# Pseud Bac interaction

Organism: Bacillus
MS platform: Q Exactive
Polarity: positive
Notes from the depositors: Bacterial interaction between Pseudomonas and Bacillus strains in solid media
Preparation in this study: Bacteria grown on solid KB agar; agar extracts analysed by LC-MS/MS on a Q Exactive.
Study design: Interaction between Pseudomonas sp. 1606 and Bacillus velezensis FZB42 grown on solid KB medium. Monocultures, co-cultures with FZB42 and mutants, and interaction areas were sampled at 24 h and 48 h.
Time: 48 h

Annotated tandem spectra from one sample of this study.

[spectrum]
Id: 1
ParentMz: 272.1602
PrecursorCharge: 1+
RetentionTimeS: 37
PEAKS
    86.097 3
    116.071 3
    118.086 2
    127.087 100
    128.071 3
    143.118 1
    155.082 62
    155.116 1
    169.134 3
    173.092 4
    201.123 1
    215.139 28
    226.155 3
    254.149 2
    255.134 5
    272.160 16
Composition C12H22N3O4+; not identified further. Class: Polypeptides.
Peak formulas, by exact mass: m/z 272.160 C12H22N3O4+ (precursor) | m/z 255.134 C12H19N2O4+ | m/z 215.139 C10H19N2O3+ | m/z 173.092 C7H13N2O3+

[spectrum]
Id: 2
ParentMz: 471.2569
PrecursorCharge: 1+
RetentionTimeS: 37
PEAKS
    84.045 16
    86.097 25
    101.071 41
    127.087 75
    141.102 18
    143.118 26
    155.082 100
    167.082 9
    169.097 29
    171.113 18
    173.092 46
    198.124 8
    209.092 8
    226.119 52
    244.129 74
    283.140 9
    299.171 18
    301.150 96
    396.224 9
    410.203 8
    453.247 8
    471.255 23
Composition C20H35N6O7+; not identified further. This ion alone may not settle the call.
Peak formulas, by exact mass: m/z 471.255 C20H35N6O7+ (precursor) | m/z 453.247 C20H33N6O6+ | m/z 410.203 C18H28N5O6+ | m/z 396.224 C18H30N5O5+ | m/z 301.150 C12H21N4O5+ | m/z 299.171 C13H23N4O4+ | m/z 283.140 C12H19N4O4+ | m/z 244.129 C10H18N3O4+ | m/z 226.119 C10H16N3O3+ | m/z 209.092 C10H13N2O3+ | m/z 198.124 C9H16N3O2+ | m/z 173.092 C7H13N2O3+ | m/z 171.113 C8H15N2O2+ | m/z 169.097 C8H13N2O2+ | m/z 167.082 C8H11N2O2+ | m/z 143.118 C7H15N2O+ | m/z 141.102 C7H13N2O+ | m/z 101.071 C4H9N2O+ | m/z 86.097 C5H12N+ | m/z 84.045 C4H6NO+

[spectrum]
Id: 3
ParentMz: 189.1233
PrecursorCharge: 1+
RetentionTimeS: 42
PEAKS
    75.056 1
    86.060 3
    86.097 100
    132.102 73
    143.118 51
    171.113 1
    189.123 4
Composition C8H17N2O3+; not identified further.
Peak formulas, by exact mass: m/z 189.123 C8H17N2O3+ (precursor) | m/z 143.118 C7H15N2O+ | m/z 132.102 C6H14NO2+ | m/z 86.097 C5H12N+

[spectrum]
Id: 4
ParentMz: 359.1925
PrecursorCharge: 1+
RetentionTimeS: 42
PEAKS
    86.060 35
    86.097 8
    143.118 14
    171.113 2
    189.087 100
Ion C15H27N4O6+, likely [M+H]+ of C15H26N4O6; structure open. Class: Carboxylic acids and derivatives.
Peak formulas, by exact mass: m/z 189.087 C7H13N2O4+ | m/z 143.118 C7H15N2O+ | m/z 86.097 C5H12N+ | m/z 86.060 C4H8NO+
Chance of each structure for C15H26N4O6 [M+H]+: 0.10 CC(C)CC(NC(=O)CN)C(=O)N1CC(O)CC1C(=O)NCC(=O)O (in silico) | 0.04 CCC(C)C(NC(=O)CN)C(=O)N1CC(O)CC1C(=O)NCC(=O)O (in silico) | 0.86 something else

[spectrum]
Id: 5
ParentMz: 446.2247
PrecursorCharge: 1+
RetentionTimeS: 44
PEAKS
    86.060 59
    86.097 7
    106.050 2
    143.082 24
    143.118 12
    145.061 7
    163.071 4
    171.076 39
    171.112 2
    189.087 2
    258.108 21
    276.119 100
Ion C18H32N5O8+, likely [M+H]+ of C18H31N5O8; structure open.
Peak formulas, by exact mass: m/z 276.119 C10H18N3O6+ | m/z 258.108 C10H16N3O5+ | m/z 171.076 C7H11N2O3+ | m/z 163.071 C5H11N2O4+ | m/z 145.061 C5H9N2O3+ | m/z 143.118 C7H15N2O+ | m/z 143.082 C6H11N2O2+ | m/z 86.097 C5H12N+ | m/z 86.060 C4H8NO+
Chance of each structure for C18H31N5O8 [M+H]+: 0.07 CC(C)CC(NC(=O)CN)C(=O)N1CC(O)CC1C(=O)NCC(=O)NC(CO)C(=O)O (in silico) | 0.04 CCC(C)C(NC(=O)CN)C(=O)N1CC(O)CC1C(=O)NCC(=O)NC(CO)C(=O)O (in silico) | 0.89 something else
